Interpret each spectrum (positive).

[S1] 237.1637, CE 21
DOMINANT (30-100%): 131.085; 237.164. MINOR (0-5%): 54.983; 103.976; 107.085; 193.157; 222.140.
Composition C18H21+; not identified further. Retention 1246 s.
Peaks: 107.085 C8H11+; 131.085 C10H11+; 222.140 C17H18+•; 237.164 C18H21+ (precursor)

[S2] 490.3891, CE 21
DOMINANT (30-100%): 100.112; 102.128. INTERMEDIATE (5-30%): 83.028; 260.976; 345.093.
Composition C30H52NO4+; not identified further. Retention 1247 s.
Peaks: 100.112 C6H14N+; 102.128 C6H16N+

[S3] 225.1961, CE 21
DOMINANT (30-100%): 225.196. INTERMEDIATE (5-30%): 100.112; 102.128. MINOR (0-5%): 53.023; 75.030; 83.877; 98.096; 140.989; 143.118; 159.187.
C13H24N2O, seen as [M+H]+; assigned to Dicyclohexylurea, O=C(NC1CCCCC1)NC1CCCCC1. Class: Organic carbonic acids and derivatives. Retention 1248 s.
Candidates for C13H24N2O [M+H]+, with the chance of each: Dicyclohexylurea, O=C(NC1CCCCC1)NC1CCCCC1: 0.90; something else: 0.10
Peaks: 98.096 C6H12N+; 100.112 C6H14N+; 102.128 C6H16N+; 143.118 C7H15N2O+ (C6H10 lost); 225.196 C13H25N2O+ (precursor)

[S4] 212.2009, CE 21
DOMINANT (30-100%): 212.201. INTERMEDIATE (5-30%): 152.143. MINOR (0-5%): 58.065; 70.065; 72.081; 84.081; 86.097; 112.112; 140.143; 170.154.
Composition C13H26NO+; not identified further. Retention 1250 s.
Peaks: 58.065 C3H8N+; 70.065 C4H8N+; 72.081 C4H10N+; 84.081 C5H10N+; 86.097 C5H12N+; 112.112 C7H14N+; 140.143 C9H18N+ (C4H8O lost); 152.143 C10H18N+ (C3H8O lost); 170.154 C10H20NO+ (C3H6 lost); 212.201 C13H26NO+ (precursor)

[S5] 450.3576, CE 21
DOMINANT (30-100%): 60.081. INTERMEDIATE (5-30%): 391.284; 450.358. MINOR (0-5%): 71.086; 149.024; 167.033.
Composition C27H48NO4+; not identified further. Retention 1251 s.
Peaks: 60.081 C3H10N+; 391.284 C24H39O4+ (C3H9N lost); 450.358 C27H48NO4+ (precursor)

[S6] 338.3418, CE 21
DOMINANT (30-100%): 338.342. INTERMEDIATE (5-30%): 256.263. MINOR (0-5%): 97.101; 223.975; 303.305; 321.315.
Composition C22H44NO+; not identified further. Retention 1253 s.
Candidates for C22H43NO [M+H]+, with the chance of each: N-cyclohexylhexadecanamide, CCCCCCCCCCCCCCCC(=O)NC1CCCCC1: 0.10; something else: 0.90
Peaks: 97.101 C7H13+; 256.263 C16H34NO+ (C6H10 lost); 303.305 C22H39+ (H2O + NH3 lost); 321.315 C22H41O+ (NH3 lost); 338.342 C22H44NO+ (precursor)

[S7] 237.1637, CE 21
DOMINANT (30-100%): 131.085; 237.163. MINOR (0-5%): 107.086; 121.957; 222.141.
Composition C18H21+; not identified further. Retention 1255 s.
Candidates, with the chance of each: 1,1-bis(3,5-dimethylphenyl)ethanol, Cc1cc(C)cc(C(C)(O)c2cc(C)cc(C)c2)c1 as [M+H-H2O]+: 0.08; 4-[1-(3,4-dimethylphenyl)ethenyl]-1,2-dimethylbenzene, C=C(c1ccc(C)c(C)c1)c1ccc(C)c(C)c1 as [M+H]+: 0.05; 1-[1-(3,5-dimethylphenyl)ethenyl]-3,5-dimethylbenzene, C=C(c1cc(C)cc(C)c1)c1cc(C)cc(C)c1 as [M+H]+: 0.04; 1,1-bis(2,5-dimethylphenyl)ethanol, Cc1ccc(C)c(C(C)(O)c2cc(C)ccc2C)c1 as [M+H-H2O]+: 0.03; something else: 0.80
Peaks: 107.086 C8H11+; 131.085 C10H11+; 237.163 C18H21+ (precursor)

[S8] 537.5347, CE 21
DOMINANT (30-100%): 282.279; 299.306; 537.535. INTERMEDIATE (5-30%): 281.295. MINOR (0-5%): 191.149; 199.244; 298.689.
Composition C34H69N2O2+; not identified further. Class: Fatty Acyls. Retention 1255 s.
Peaks: 281.295 C18H37N2+; 282.279 C18H36NO+; 299.306 C18H39N2O+; 537.535 C34H69N2O2+ (precursor)

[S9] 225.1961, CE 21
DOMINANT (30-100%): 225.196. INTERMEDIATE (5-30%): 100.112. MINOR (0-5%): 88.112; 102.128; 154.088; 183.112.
C13H24N2O, seen as [M+H]+; assigned to Dicyclohexylurea, O=C(NC1CCCCC1)NC1CCCCC1. Class: Organic carbonic acids and derivatives. Retention 1256 s.
Candidates for C13H24N2O [M+H]+, with the chance of each: Dicyclohexylurea, O=C(NC1CCCCC1)NC1CCCCC1: 0.92; something else: 0.08
Peaks: 88.112 C5H14N+; 100.112 C6H14N+; 102.128 C6H16N+; 225.196 C13H25N2O+ (precursor)

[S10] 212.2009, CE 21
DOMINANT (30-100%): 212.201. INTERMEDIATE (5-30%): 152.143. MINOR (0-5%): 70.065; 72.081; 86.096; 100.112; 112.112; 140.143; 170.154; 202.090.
Composition C13H26NO+; not identified further. Retention 1258 s.
Peaks: 70.065 C4H8N+; 72.081 C4H10N+; 86.096 C5H12N+; 100.112 C6H14N+; 112.112 C7H14N+; 140.143 C9H18N+ (C4H8O lost); 152.143 C10H18N+ (C3H8O lost); 170.154 C10H20NO+ (C3H6 lost); 212.201 C13H26NO+ (precursor)

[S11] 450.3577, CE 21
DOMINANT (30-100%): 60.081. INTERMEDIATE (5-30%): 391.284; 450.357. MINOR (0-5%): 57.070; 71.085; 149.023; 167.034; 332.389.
Composition C27H48NO4+; not identified further. Retention 1260 s.
Peaks: 60.081 C3H10N+; 149.023 C8H5O3+; 391.284 C24H39O4+ (C3H9N lost); 450.357 C27H48NO4+ (precursor)

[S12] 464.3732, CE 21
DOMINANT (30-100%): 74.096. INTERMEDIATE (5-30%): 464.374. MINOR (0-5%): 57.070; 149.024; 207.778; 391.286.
Ion formula probably C28H50NO4+. Retention 1261 s.
Peaks: 74.096 C4H12N+; 464.374 C28H50NO4+ (precursor)

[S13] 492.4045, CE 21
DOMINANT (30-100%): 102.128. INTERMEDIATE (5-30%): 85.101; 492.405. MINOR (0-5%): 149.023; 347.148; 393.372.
Ion formula probably C30H54NO4+. Retention 1265 s.
Peaks: 85.101 C6H13+; 492.405 C30H54NO4+ (precursor)

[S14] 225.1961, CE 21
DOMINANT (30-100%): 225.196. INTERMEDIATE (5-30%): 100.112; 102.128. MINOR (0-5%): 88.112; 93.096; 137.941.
C13H24N2O, seen as [M+H]+; assigned to Dicyclohexylurea, O=C(NC1CCCCC1)NC1CCCCC1. Class: Organic carbonic acids and derivatives. Retention 1265 s.
Candidates for C13H24N2O [M+H]+, with the chance of each: Dicyclohexylurea, O=C(NC1CCCCC1)NC1CCCCC1: 0.92; something else: 0.08
Peaks: 88.112 C5H14N+; 100.112 C6H14N+; 102.128 C6H16N+; 225.196 C13H25N2O+ (precursor)

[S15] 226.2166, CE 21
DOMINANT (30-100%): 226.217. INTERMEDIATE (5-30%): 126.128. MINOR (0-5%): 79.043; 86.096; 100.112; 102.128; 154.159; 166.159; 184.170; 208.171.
Ion formula probably C14H28NO+. Retention 1266 s.
Peaks: 86.096 C5H12N+; 100.112 C6H14N+; 102.128 C6H16N+; 126.128 C8H16N+; 154.159 C10H20N+ (C4H8O lost); 166.159 C11H20N+ (C3H8O lost); 184.170 C11H22NO+ (C3H6 lost); 226.217 C14H28NO+ (precursor)

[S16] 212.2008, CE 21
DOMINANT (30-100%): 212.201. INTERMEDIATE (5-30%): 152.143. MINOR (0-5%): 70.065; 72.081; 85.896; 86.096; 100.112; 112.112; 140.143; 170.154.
Composition C13H26NO+; not identified further. Retention 1267 s.
Peaks: 70.065 C4H8N+; 72.081 C4H10N+; 86.096 C5H12N+; 100.112 C6H14N+; 112.112 C7H14N+; 140.143 C9H18N+ (C4H8O lost); 152.143 C10H18N+ (C3H8O lost); 170.154 C10H20NO+ (C3H6 lost); 212.201 C13H26NO+ (precursor)

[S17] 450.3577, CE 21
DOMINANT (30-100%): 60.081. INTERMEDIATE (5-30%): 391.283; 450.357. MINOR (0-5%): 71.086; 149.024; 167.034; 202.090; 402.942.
Composition C27H48NO4+; not identified further. Retention 1269 s.
Peaks: 60.081 C3H10N+; 450.357 C27H48NO4+ (precursor)

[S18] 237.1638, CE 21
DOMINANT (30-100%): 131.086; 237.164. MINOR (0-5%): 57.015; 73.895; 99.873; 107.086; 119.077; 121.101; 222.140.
Composition C18H21+; not identified further. Retention 1272 s.
Peaks: 107.086 C8H11+; 121.101 C9H13+; 131.086 C10H11+; 222.140 C17H18+•; 237.164 C18H21+ (precursor)

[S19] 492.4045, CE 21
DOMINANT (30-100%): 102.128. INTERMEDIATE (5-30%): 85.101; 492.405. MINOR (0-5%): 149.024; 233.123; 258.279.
Ion formula probably C30H54NO4+. Retention 1273 s.
Peaks: 85.101 C6H13+; 492.405 C30H54NO4+ (precursor)

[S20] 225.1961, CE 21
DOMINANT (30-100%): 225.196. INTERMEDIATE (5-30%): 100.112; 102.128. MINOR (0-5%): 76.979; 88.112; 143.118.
C13H24N2O, seen as [M+H]+; assigned to Dicyclohexylurea, O=C(NC1CCCCC1)NC1CCCCC1. Retention 1274 s.
Candidates for C13H24N2O [M+H]+, with the chance of each: Dicyclohexylurea, O=C(NC1CCCCC1)NC1CCCCC1: 0.92; something else: 0.08
Peaks: 88.112 C5H14N+; 100.112 C6H14N+; 102.128 C6H16N+; 143.118 C7H15N2O+ (C6H10 lost); 225.196 C13H25N2O+ (precursor)

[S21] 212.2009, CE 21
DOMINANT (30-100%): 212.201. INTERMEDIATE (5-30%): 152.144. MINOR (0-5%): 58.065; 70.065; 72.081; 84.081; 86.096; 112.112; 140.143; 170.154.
Composition C13H26NO+; not identified further. Retention 1276 s.
Peaks: 58.065 C3H8N+; 70.065 C4H8N+; 72.081 C4H10N+; 84.081 C5H10N+; 86.096 C5H12N+; 112.112 C7H14N+; 140.143 C9H18N+ (C4H8O lost); 152.144 C10H18N+ (C3H8O lost); 170.154 C10H20NO+ (C3H6 lost); 212.201 C13H26NO+ (precursor)

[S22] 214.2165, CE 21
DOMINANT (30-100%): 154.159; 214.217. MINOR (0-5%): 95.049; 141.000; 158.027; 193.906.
C13H28NO+; most likely C13H27NO as [M+H]+. No structure assigned. Retention 1276 s.
Peaks: 154.159 C10H20N+ (C3H8O lost); 214.217 C13H28NO+ (precursor)

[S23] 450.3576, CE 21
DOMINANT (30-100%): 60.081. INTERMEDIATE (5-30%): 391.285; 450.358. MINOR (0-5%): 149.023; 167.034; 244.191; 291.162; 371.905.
Composition C27H48NO4+; not identified further. Retention 1277 s.
Peaks: 60.081 C3H10N+; 149.023 C8H5O3+; 391.285 C24H39O4+ (C3H9N lost); 450.358 C27H48NO4+ (precursor)

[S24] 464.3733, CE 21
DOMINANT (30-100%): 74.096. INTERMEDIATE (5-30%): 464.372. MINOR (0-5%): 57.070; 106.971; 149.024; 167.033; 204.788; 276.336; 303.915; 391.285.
Ion formula probably C28H50NO4+. Retention 1278 s.
Peaks: 74.096 C4H12N+; 464.372 C28H50NO4+ (precursor)

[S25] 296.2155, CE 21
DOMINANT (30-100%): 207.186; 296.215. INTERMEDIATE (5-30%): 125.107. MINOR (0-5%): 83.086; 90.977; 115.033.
Formula C16H29N3S ([M+H]+), rings plus double bonds: 4. No structure assigned. Retention 1279 s.
Peaks: 125.107 C7H13N2+; 207.186 C13H23N2+ (C3H7NS lost); 296.215 C16H30N3S+ (precursor)

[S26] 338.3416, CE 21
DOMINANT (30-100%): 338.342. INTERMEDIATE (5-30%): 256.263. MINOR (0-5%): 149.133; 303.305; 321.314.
Composition C22H44NO+; not identified further. Retention 1279 s.
Peaks: 149.133 C11H17+; 256.263 C16H34NO+ (C6H10 lost); 303.305 C22H39+ (H2O + NH3 lost); 321.314 C22H41O+ (NH3 lost); 338.342 C22H44NO+ (precursor)

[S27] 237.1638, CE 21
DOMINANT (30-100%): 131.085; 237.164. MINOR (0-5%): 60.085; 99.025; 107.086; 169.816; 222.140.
Composition C18H21+; not identified further. Retention 1281 s.
Peaks: 107.086 C8H11+; 131.085 C10H11+; 237.164 C18H21+ (precursor)

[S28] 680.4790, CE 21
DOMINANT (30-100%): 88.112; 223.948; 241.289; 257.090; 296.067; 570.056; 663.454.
Composition C42H67NO4P+; not identified further. This ion alone may not settle the call. Retention 1282 s.
Peaks: 241.289 C17H37+; 663.454 C42H64O4P+ (NH3 lost)

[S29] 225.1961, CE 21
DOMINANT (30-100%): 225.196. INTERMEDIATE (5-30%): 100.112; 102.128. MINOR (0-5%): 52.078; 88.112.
C13H24N2O, seen as [M+H]+; assigned to Dicyclohexylurea, O=C(NC1CCCCC1)NC1CCCCC1. Retention 1282 s.
Candidates for C13H24N2O [M+H]+, with the chance of each: Dicyclohexylurea, O=C(NC1CCCCC1)NC1CCCCC1: 0.92; something else: 0.08
Peaks: 88.112 C5H14N+; 100.112 C6H14N+; 102.128 C6H16N+; 225.196 C13H25N2O+ (precursor)

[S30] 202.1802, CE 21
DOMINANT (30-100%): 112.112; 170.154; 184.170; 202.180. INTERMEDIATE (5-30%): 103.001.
C11H24NO2+; most likely C11H23NO2 as [M+H]+. No structure assigned. Retention 1284 s.
Candidates for C11H23NO2 [M+H]+, with the chance of each: 11-aminoundecanoicacid, NCCCCCCCCCCC(=O)O: 0.11; something else: 0.89
Peaks: 112.112 C7H14N+ (C4H10O2 lost); 170.154 C10H20NO+ (CH4O lost); 184.170 C11H22NO+ (H2O lost); 202.180 C11H24NO2+ (precursor)

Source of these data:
Organism or sample type: Homo sapiens; human cytomegalovirus
Instrument: Thermo Orbitrap Exploris 240
Sample: time: 72 hours post infection; method: positive mode, reversed phase C18; material: cultured primary fibroblast cells; strain: primary human foreskin fibroblasts (HFF); treatment: HCMV infection with vehicle (water); dna synthesis inhibtor: H20 Time
Project: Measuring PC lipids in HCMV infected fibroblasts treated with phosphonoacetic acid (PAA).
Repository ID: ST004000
